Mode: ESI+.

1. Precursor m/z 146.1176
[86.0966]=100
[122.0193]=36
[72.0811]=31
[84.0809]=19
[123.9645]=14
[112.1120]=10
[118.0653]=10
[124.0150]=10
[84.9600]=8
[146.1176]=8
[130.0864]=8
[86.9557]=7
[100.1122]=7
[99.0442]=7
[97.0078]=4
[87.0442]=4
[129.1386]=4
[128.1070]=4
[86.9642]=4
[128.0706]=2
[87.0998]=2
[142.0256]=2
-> The ion is C7H16NO2+. (p = 1.00). tR 72 s.
Fragment ions: m/z 72.0811 C4H10N+ loss of C3H6O2; m/z 84.0809 C5H10N+ loss of C2H6O2; m/z 86.0966 C5H12N+ loss of C2H4O2; m/z 87.0442 C4H7O2+ loss of C3H9N; m/z 100.1122 C6H14N+ loss of CH2O2; m/z 128.1070 C7H14NO+ loss of H2O; m/z 130.0864 C6H12NO2+ loss of CH4; m/z 146.1176 C7H16NO2+ (precursor)

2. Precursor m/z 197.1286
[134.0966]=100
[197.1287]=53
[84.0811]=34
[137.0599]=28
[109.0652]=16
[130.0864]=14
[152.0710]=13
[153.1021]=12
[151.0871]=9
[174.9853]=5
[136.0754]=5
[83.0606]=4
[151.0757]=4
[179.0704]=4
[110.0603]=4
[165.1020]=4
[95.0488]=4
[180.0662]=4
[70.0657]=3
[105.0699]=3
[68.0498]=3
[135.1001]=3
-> The ion is C10H17N2O2+. (p = 1.00). tR 77 s.
Fragment ions: m/z 83.0606 C4H7N2+; m/z 84.0811 C5H10N+; m/z 109.0652 C7H9O+ loss of C3H8N2O; m/z 130.0864 C6H12NO2+ loss of C4H5N; m/z 134.0966 C9H12N+ loss of CH5NO2; m/z 136.0754 C8H10NO+ loss of C2H7NO; m/z 137.0599 C8H9O2+ loss of C2H8N2; m/z 151.0757 C9H11O2+ loss of CH6N2; m/z 151.0871 C8H11N2O+ loss of C2H6O; m/z 152.0710 C8H10NO2+ loss of C2H7N; m/z 153.1021 C8H13N2O+ loss of C2H4O; m/z 197.1287 C10H17N2O2+ (precursor)

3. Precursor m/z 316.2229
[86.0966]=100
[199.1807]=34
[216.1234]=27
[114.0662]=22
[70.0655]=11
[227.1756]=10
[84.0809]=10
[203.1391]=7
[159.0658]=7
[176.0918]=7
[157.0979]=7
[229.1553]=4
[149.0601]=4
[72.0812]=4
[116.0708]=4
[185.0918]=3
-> Ion C15H30N3O4+, likely [M+H]+ of C15H29N3O4; structure open. (p = 0.93). tR 77 s.
Chance of each structure for C15H29N3O4 [M+H]+: Ile-Ile-Ala, CCC(C)C(N)C(=O)NC(C(=O)NC(C)C(=O)O)C(C)CC 8%; Leu-Leu-Ala, CC(C)CC(N)C(=O)NC(CC(C)C)C(=O)NC(C)C(=O)O 6%; Ile-Leu-Ala, CCC(C)C(N)C(=O)NC(CC(C)C)C(=O)NC(C)C(=O)O 6%; Leu-Ile-Ala, CCC(C)C(NC(=O)C(N)CC(C)C)C(=O)NC(C)C(=O)O 5%; something else 75%
Fragment ions: m/z 70.0655 C4H8N+; m/z 84.0809 C5H10N+; m/z 86.0966 C5H12N+; m/z 114.0662 C4H8N3O+; m/z 157.0979 C7H13N2O2+; m/z 159.0658 C7H11O4+; m/z 176.0918 C7H14NO4+; m/z 199.1807 C11H23N2O+; m/z 203.1391 C9H19N2O3+; m/z 216.1234 C10H18NO4+; m/z 227.1756 C12H23N2O2+ loss of C3H7NO2

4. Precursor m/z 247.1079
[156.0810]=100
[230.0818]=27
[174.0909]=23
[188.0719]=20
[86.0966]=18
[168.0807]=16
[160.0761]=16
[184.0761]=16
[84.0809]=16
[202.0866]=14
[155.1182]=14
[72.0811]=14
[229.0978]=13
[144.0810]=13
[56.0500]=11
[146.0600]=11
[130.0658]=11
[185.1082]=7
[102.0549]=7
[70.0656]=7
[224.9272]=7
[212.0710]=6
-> Ion C13H15N2O3+, likely [M+H]+ of C13H14N2O3; structure open. (p = 0.92). tR 78 s.
Chance of each structure for C13H14N2O3 [M+H]+: O=C(O)C1Cc2c([nH]c3ccccc23)C(CO)N1 43%; 2-amino-5-(1H-indol-3-yl)-4-oxopentanoic acid, NC(CC(=O)Cc1c[nH]c2ccccc12)C(=O)O 4%; something else 53%
Fragment ions: m/z 56.0500 C3H6N+; m/z 70.0656 C4H8N+; m/z 72.0811 C4H10N+; m/z 84.0809 C5H10N+; m/z 102.0549 C4H8NO2+; m/z 130.0658 C9H8N+; m/z 144.0810 C10H10N+; m/z 146.0600 C9H8NO+; m/z 156.0810 C11H10N+ loss of C2H5NO3; m/z 160.0761 C10H10NO+ loss of C3H5NO2; m/z 168.0807 C12H10N+ loss of CH5NO3; m/z 174.0909 C11H12NO+ loss of C2H3NO2; m/z 184.0761 C12H10NO+ loss of CH5NO2; m/z 185.1082 C12H13N2+ loss of CH2O3; m/z 202.0866 C12H12NO2+ loss of CH3NO; m/z 212.0710 C13H10NO2+ loss of H2O + NH3; m/z 229.0978 C13H13N2O2+ loss of H2O; m/z 230.0818 C13H12NO3+ loss of NH3

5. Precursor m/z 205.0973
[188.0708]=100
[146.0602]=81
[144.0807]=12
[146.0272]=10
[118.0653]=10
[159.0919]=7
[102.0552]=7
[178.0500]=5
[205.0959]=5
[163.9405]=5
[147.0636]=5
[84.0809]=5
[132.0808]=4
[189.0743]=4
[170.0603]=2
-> Level 2: Tryptophan | C11H12N2O2 | [M+H]+ | NC(Cc1c[nH]c2ccccc12)C(=O)O Alternative with the same formula: O=C(O)CNCc1c[nH]c2ccccc12. tR 80 s.
Fragment ions: m/z 118.0653 C8H8N+ loss of C3H5NO2; m/z 132.0808 C9H10N+ loss of C2H3NO2; m/z 144.0807 C10H10N+ loss of CH3NO2; m/z 146.0602 C9H8NO+ loss of C2H5NO; m/z 159.0919 C10H11N2+ loss of CH2O2; m/z 170.0603 C11H8NO+ loss of H2O + NH3; m/z 188.0708 C11H10NO2+ loss of NH3; m/z 205.0959 C11H13N2O2+ (precursor)

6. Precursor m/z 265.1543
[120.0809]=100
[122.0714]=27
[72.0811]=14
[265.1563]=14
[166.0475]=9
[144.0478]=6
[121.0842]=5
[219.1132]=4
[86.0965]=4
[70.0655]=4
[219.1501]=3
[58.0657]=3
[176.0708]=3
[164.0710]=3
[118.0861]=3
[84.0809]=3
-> C14H20N2O3, [M+H]+: Phenylalanylvaline or an isomer (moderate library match). CC(C)C(NC(=O)C(N)Cc1ccccc1)C(=O)O. tR 84 s.
Fragment ions: m/z 70.0655 C4H8N+; m/z 72.0811 C4H10N+; m/z 84.0809 C5H10N+; m/z 86.0965 C5H12N+; m/z 118.0861 C5H12NO2+; m/z 120.0809 C8H10N+; m/z 219.1501 C13H19N2O+ loss of CH2O2; m/z 265.1563 C14H21N2O3+ (precursor)

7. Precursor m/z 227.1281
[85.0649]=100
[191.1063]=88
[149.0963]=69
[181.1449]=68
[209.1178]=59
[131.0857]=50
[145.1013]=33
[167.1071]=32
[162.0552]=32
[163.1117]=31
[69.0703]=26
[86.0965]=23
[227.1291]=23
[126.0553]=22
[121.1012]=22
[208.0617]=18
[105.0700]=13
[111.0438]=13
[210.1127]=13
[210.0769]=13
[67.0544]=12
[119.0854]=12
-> Formula only (level 4): C12H18O4, [M+H]+. tR 87 s.
Fragment ions: m/z 67.0544 C5H7+; m/z 69.0703 C5H9+; m/z 85.0649 C5H9O+; m/z 105.0700 C8H9+; m/z 111.0438 C6H7O2+; m/z 119.0854 C9H11+; m/z 121.1012 C9H13+; m/z 131.0857 C10H11+ loss of C2H8O4; m/z 145.1013 C11H13+ loss of CH6O4; m/z 149.0963 C10H13O+ loss of C2H6O3; m/z 163.1117 C11H15O+ loss of CH2O2 + H2O; m/z 167.1071 C10H15O2+ loss of C2H4O2; m/z 191.1063 C12H15O2+ loss of 2 H2O; m/z 209.1178 C12H17O3+ loss of H2O; m/z 227.1291 C12H19O4+ (precursor)

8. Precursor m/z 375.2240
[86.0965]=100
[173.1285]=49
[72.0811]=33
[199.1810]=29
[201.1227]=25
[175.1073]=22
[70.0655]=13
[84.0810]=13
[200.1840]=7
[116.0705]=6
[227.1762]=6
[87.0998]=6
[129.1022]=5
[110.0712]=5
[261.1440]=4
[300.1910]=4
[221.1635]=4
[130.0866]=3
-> Ion C16H31N4O6+, likely [M+H]+ of C16H30N4O6; structure open. (p = 0.97). tR 87 s.
Fragment ions: m/z 70.0655 C4H8N+; m/z 72.0811 C4H10N+; m/z 84.0810 C5H10N+; m/z 86.0965 C5H12N+; m/z 110.0712 C5H8N3+; m/z 116.0705 C5H10NO2+; m/z 129.1022 C6H13N2O+; m/z 173.1285 C8H17N2O2+; m/z 175.1073 C7H15N2O3+; m/z 199.1810 C11H23N2O+; m/z 201.1227 C9H17N2O3+; m/z 227.1762 C12H23N2O2+; m/z 261.1440 C11H21N2O5+

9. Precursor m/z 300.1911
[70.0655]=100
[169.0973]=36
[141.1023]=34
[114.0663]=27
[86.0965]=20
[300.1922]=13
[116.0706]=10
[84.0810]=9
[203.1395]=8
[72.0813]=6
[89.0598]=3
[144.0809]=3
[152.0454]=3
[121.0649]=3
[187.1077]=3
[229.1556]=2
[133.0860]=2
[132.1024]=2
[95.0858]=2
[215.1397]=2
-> Ion C14H26N3O4+, likely [M+H]+ of C14H25N3O4; structure open. (p = 0.96). tR 88 s.
Chance of each structure for C14H25N3O4 [M+H]+: Ala-Ile-Pro, CCC(C)C(NC(=O)C(C)N)C(=O)N1CCCC1C(=O)O 20%; Ala-Leu-Pro, CC(C)CC(NC(=O)C(C)N)C(=O)N1CCCC1C(=O)O 7%; something else 73%
Fragment ions: m/z 70.0655 C4H8N+; m/z 72.0813 C4H10N+; m/z 84.0810 C5H10N+; m/z 86.0965 C5H12N+; m/z 114.0663 C4H8N3O+; m/z 116.0706 C5H10NO2+; m/z 141.1023 C7H13N2O+; m/z 169.0973 C8H13N2O2+; m/z 203.1395 C9H19N2O3+ loss of C5H7NO; m/z 300.1922 C14H26N3O4+ (precursor)

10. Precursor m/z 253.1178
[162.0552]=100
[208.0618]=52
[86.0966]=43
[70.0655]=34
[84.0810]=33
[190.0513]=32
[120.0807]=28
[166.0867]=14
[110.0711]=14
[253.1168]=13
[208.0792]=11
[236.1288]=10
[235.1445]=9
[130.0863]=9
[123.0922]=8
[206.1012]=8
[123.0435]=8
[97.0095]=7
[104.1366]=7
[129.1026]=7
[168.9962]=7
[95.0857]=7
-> The ion is C12H17N2O4+. (p = 0.99). tR 89 s.
Fragment ions: m/z 70.0655 C4H8N+; m/z 84.0810 C5H10N+; m/z 86.0966 C5H12N+; m/z 95.0857 C7H11+; m/z 120.0807 C8H10N+; m/z 123.0435 C7H7O2+; m/z 123.0922 C7H11N2+; m/z 129.1026 C6H13N2O+; m/z 130.0863 C6H12NO2+; m/z 162.0552 C9H8NO2+ loss of C3H9NO2; m/z 166.0867 C9H12NO2+ loss of C3H5NO2; m/z 253.1168 C12H17N2O4+ (precursor)

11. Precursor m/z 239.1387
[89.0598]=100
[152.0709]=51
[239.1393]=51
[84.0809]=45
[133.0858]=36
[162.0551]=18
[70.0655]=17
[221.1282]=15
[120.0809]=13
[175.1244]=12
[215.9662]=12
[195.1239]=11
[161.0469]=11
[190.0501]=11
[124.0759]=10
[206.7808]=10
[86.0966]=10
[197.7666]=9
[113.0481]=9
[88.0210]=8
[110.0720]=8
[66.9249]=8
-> Ion C12H19N2O3+, likely [M+H]+ of C12H18N2O3; structure open. (p = 0.80). tR 94 s.
Chance of each structure for C12H18N2O3 [M+H]+: Secobarbital, C=CCC1(C(C)CCC)C(O)=NC(=O)N=C1O 23%; something else 77%
Fragment ions: m/z 70.0655 C4H8N+; m/z 84.0809 C5H10N+; m/z 86.0966 C5H12N+; m/z 120.0809 C8H10N+; m/z 124.0759 C7H10NO+; m/z 152.0709 C8H10NO2+ loss of C4H9NO; m/z 161.0469 C9H7NO2+•; m/z 162.0551 C9H8NO2+ loss of C3H11NO; m/z 221.1282 C12H17N2O2+ loss of H2O; m/z 239.1393 C12H19N2O3+ (precursor)

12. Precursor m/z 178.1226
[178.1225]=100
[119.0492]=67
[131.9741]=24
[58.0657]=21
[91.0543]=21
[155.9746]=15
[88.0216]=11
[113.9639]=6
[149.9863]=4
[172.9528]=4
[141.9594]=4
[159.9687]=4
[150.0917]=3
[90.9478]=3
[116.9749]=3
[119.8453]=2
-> The ion is C11H16NO+. (p = 0.99). tR 96 s.
Chance of each structure for C11H16NO [M]+: (2-formylphenyl)methyl-trimethylazanium, C[N+](C)(C)Cc1ccccc1C=O 30%; (3-formylphenyl)methyl-trimethylazanium, C[N+](C)(C)Cc1cccc(C=O)c1 27%; trimethyl(phenacyl)azanium, C[N+](C)(C)CC(=O)c1ccccc1 10%; (4-formylphenyl)methyl-trimethylazanium, C[N+](C)(C)Cc1ccc(C=O)cc1 8%; something else 25%
Fragment ions: m/z 58.0657 C3H8N+; m/z 91.0543 C7H7+ loss of C4H9NO; m/z 119.0492 C8H7O+ loss of C3H9N; m/z 150.0917 C9H12NO+ loss of C2H4; m/z 178.1225 C11H16NO+ (precursor)

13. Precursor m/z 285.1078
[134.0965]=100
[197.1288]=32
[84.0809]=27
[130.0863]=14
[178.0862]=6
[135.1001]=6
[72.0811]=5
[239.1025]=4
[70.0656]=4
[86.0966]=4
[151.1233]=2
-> C12H17N2O6+ fits the precursor and fragments; [M+H]+ of C12H16N2O6. Structure not assigned. tR 99 s.
Fragment ions: m/z 72.0811 C4H10N+; m/z 84.0809 C5H10N+; m/z 130.0863 C6H12NO2+; m/z 134.0965 C9H12N+; m/z 178.0862 C10H12NO2+; m/z 197.1288 C10H17N2O2+ loss of C2O4

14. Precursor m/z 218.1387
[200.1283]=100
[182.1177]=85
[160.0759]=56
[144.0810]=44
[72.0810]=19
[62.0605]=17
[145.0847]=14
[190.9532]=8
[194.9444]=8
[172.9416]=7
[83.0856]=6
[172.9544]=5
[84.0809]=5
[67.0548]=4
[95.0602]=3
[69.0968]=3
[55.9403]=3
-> The ion is C10H20NO4+. (p = 1.00). tR 102 s.
Fragment ions: m/z 62.0605 C2H8NO+; m/z 72.0810 C4H10N+; m/z 83.0856 C6H11+; m/z 84.0809 C5H10N+; m/z 182.1177 C10H16NO2+ loss of 2 H2O; m/z 200.1283 C10H18NO3+ loss of H2O

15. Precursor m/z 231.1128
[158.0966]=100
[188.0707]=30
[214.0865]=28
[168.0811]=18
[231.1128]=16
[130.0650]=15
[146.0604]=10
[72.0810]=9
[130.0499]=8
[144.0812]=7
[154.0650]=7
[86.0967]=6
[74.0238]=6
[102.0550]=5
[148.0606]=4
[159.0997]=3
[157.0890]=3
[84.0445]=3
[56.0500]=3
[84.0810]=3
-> Putatively Tetrahydroharman-3-carboxylic acid (C13H14N2O2, [M+H]+): CC1NC(C(=O)O)Cc2c1[nH]c1ccccc21. tR 105 s.
Fragment ions: m/z 56.0500 C3H6N+; m/z 74.0238 C2H4NO2+; m/z 102.0550 C4H8NO2+; m/z 130.0650 C9H8N+ indolylmethyl (quinolinium); m/z 144.0812 C10H10N+ loss of C3H5NO2; m/z 146.0604 C9H8NO+ loss of C4H7NO; m/z 154.0650 C11H8N+ loss of C2H7NO2; m/z 158.0966 C11H12N+ loss of C2H3NO2; m/z 168.0811 C12H10N+ loss of CH5NO2; m/z 188.0707 C11H10NO2+ loss of C2H5N; m/z 214.0865 C13H12NO2+ loss of NH3; m/z 231.1128 C13H15N2O2+ (precursor)

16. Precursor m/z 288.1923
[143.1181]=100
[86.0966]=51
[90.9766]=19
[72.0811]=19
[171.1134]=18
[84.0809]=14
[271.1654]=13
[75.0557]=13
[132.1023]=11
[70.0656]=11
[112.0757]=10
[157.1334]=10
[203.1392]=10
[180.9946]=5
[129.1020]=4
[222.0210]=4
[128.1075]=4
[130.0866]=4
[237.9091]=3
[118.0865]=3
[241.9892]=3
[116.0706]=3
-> Ion C13H26N3O4+, likely [M+H]+ of C13H25N3O4; structure open. (p = 0.95). tR 108 s.
Chance of each structure for C13H25N3O4 [M+H]+: Gly-Ile-Val, CCC(C)C(NC(=O)CN)C(=O)NC(C(=O)O)C(C)C 23%; Gly-Leu-Val, CC(C)CC(NC(=O)CN)C(=O)NC(C(=O)O)C(C)C 7%; something else 70%
Fragment ions: m/z 70.0656 C4H8N+; m/z 72.0811 C4H10N+; m/z 75.0557 C2H7N2O+; m/z 84.0809 C5H10N+; m/z 86.0966 C5H12N+; m/z 112.0757 C6H10NO+; m/z 129.1020 C6H13N2O+; m/z 132.1023 C6H14NO2+; m/z 143.1181 C7H15N2O+; m/z 157.1334 C8H17N2O+; m/z 171.1134 C8H15N2O2+; m/z 203.1392 C9H19N2O3+ loss of C4H7NO; m/z 271.1654 C13H23N2O4+ loss of NH3

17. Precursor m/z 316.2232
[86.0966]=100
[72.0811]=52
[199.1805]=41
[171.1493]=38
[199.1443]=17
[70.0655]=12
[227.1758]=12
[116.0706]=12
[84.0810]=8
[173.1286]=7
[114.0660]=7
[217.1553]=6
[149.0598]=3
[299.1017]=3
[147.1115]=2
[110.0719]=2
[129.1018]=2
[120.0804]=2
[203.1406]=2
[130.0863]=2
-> Ion C15H30N3O4+, likely [M+H]+ of C15H29N3O4; structure open. (p = 0.97). tR 109 s.
Fragment ions: m/z 70.0655 C4H8N+; m/z 72.0811 C4H10N+; m/z 84.0810 C5H10N+; m/z 86.0966 C5H12N+; m/z 114.0660 C4H8N3O+; m/z 116.0706 C5H10NO2+; m/z 171.1493 C9H19N2O+; m/z 173.1286 C8H17N2O2+; m/z 199.1443 C10H19N2O2+; m/z 199.1805 C11H23N2O+; m/z 217.1553 C10H21N2O3+ loss of C5H9NO; m/z 227.1758 C12H23N2O2+ loss of C3H7NO2

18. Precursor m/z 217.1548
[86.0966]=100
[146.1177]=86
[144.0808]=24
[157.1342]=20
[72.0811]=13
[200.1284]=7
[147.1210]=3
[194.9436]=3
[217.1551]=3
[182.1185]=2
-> Ion C10H21N2O3+, likely [M+H]+ of C10H20N2O3; structure open. Class: Carboxylic acids and derivatives. (p = 0.97). tR 111 s.
Fragment ions: m/z 72.0811 C4H10N+; m/z 86.0966 C5H12N+; m/z 146.1177 C7H16NO2+ loss of C3H5NO; m/z 157.1342 C8H17N2O+ loss of C2H4O2; m/z 200.1284 C10H18NO3+ loss of NH3; m/z 217.1551 C10H21N2O3+ (precursor)

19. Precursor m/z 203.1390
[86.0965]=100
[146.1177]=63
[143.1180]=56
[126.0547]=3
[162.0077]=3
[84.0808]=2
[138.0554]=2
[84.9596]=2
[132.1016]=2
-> The ion is C9H19N2O3+. Class: Carboxylic acids and derivatives. (p = 1.00). tR 112 s.
Fragment ions: m/z 86.0965 C5H12N+; m/z 143.1180 C7H15N2O+ loss of C2H4O2; m/z 146.1177 C7H16NO2+ loss of C2H3NO

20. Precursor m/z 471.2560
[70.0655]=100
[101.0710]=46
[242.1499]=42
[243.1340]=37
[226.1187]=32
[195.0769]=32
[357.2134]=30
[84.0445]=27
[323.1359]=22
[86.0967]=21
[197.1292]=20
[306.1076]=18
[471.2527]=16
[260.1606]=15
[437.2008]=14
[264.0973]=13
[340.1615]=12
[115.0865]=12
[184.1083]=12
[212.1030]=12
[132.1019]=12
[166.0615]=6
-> Ion C20H35N6O7+, likely [M+H]+ of C20H34N6O7; structure open. (p = 1.00). tR 114 s.
Chance of each structure for C20H34N6O7 [M+H]+: CC(C)CC(NC(=O)C(CCC(N)=O)NC(=O)C1CCCN1C(=O)C(N)CC(N)=O)C(=O)O (in silico) 9%; CCC(C)C(NC(=O)C(CCC(N)=O)NC(=O)C1CCCN1C(=O)C(N)CC(N)=O)C(=O)O (in silico) 4%; something else 87%
Fragment ions: m/z 70.0655 C4H8N+; m/z 84.0445 C4H6NO+; m/z 86.0967 C5H12N+; m/z 101.0710 C4H9N2O+; m/z 115.0865 C5H11N2O+; m/z 132.1019 C6H14NO2+; m/z 166.0615 C7H8N3O2+; m/z 184.1083 C8H14N3O2+; m/z 195.0769 C9H11N2O3+; m/z 197.1292 C10H17N2O2+; m/z 212.1030 C9H14N3O3+; m/z 226.1187 C10H16N3O3+; m/z 242.1499 C11H20N3O3+; m/z 243.1340 C11H19N2O4+; m/z 260.1606 C11H22N3O4+; m/z 264.0973 C12H14N3O4+; m/z 323.1359 C14H19N4O5+; m/z 340.1615 C14H22N5O5+; m/z 357.2134 C16H29N4O5+; m/z 471.2527 C20H35N6O7+ (precursor)

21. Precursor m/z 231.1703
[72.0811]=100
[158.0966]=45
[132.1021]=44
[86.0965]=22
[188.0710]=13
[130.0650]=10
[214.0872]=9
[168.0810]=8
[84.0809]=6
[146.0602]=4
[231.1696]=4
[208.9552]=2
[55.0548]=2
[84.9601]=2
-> Ion C11H23N2O3+, likely [M+H]+ of C11H22N2O3; structure open. (p = 0.99). tR 117 s.
Chance of each structure for C11H22N2O3 [M+H]+: Valylleucine, CC(C)CC(NC(=O)C(N)C(C)C)C(=O)O 18%; ValylIsoleucine, CCC(C)C(NC(=O)C(N)C(C)C)C(=O)O 6%; something else 76%
Fragment ions: m/z 72.0811 C4H10N+; m/z 84.0809 C5H10N+; m/z 86.0965 C5H12N+; m/z 132.1021 C6H14NO2+ loss of C5H9NO; m/z 231.1696 C11H23N2O3+ (precursor)

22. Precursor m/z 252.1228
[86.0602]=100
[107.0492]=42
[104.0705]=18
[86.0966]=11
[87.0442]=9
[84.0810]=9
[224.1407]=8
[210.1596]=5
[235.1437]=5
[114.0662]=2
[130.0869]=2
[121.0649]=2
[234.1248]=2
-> Ion C13H18NO4+, likely [M+H]+ of C13H17NO4; structure open. (p = 0.95). tR 120 s.
Chance of each structure for C13H17NO4 [M+H]+: O=C(O)CCCNC(=O)CCc1ccc(O)cc1 (in silico) 21%; something else 79%
Fragment ions: m/z 84.0810 C5H10N+; m/z 86.0602 C4H8NO+; m/z 86.0966 C5H12N+; m/z 87.0442 C4H7O2+; m/z 104.0705 C4H10NO2+; m/z 107.0492 C7H7O+

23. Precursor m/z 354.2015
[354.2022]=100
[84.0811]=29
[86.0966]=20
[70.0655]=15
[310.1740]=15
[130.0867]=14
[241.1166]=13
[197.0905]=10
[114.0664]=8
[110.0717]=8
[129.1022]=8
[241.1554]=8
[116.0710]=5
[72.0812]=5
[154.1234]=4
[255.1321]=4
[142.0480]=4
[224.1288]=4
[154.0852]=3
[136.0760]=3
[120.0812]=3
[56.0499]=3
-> Ion C15H29N3NaO5+, likely [M+Na]+ of C15H29N3O5; structure open. (p = 0.91). tR 123 s.
Fragment ions: m/z 56.0499 C3H6N+; m/z 70.0655 C4H8N+; m/z 72.0812 C4H10N+; m/z 84.0811 C5H10N+; m/z 86.0966 C5H12N+; m/z 110.0717 C5H8N3+; m/z 114.0664 C4H8N3O+; m/z 116.0710 C5H10NO2+; m/z 120.0812 C8H10N+; m/z 129.1022 C6H13N2O+; m/z 130.0867 C6H12NO2+; m/z 136.0760 C8H10NO+; m/z 142.0480 C4H9NNaO3+; m/z 154.1234 C9H16NO+; m/z 197.0905 C7H14N2NaO3+; m/z 224.1288 C12H18NO3+; m/z 241.1166 C9H18N2NaO4+; m/z 241.1554 C12H21N2O3+; m/z 255.1321 C10H20N2NaO4+ loss of C5H9NO; m/z 310.1740 C13H25N3NaO4+ loss of C2H4O; m/z 354.2022 C15H29N3NaO5+ (precursor)

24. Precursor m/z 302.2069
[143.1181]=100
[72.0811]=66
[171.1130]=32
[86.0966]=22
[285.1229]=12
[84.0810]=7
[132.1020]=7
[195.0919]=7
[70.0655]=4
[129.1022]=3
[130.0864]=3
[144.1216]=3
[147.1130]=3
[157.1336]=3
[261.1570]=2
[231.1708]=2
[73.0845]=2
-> Ion C14H28N3O4+, likely [M+H]+ of C14H27N3O4; structure open. (p = 0.99). tR 125 s.
Chance of each structure for C14H27N3O4 [M+H]+: Ala-Val-Ile, CCC(C)C(NC(=O)C(NC(=O)C(C)N)C(C)C)C(=O)O 18%; Ala-Val-Leu, CC(C)CC(NC(=O)C(NC(=O)C(C)N)C(C)C)C(=O)O 12%; something else 70%
Fragment ions: m/z 72.0811 C4H10N+; m/z 84.0810 C5H10N+; m/z 86.0966 C5H12N+; m/z 132.1020 C6H14NO2+; m/z 143.1181 C7H15N2O+; m/z 171.1130 C8H15N2O2+

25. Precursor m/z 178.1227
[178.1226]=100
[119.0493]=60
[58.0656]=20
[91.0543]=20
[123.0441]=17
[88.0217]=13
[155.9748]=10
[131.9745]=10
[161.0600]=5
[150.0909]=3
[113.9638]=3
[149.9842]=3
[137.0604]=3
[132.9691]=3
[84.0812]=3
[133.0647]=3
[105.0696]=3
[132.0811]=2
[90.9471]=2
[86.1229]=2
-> Ion C11H16NO+, likely [M+H]+ of C11H15NO; structure open. (p = 0.91). tR 126 s.
Fragment ions: m/z 58.0656 C3H8N+; m/z 84.0812 C5H10N+ loss of C6H6O; m/z 91.0543 C7H7+ loss of C4H9NO; m/z 105.0696 C8H9+ loss of C3H7NO; m/z 119.0493 C8H7O+ loss of C3H9N; m/z 132.0811 C9H10N+ loss of C2H6O; m/z 133.0647 C9H9O+ loss of C2H7N; m/z 150.0909 C9H12NO+ loss of C2H4; m/z 178.1226 C11H16NO+ (precursor)
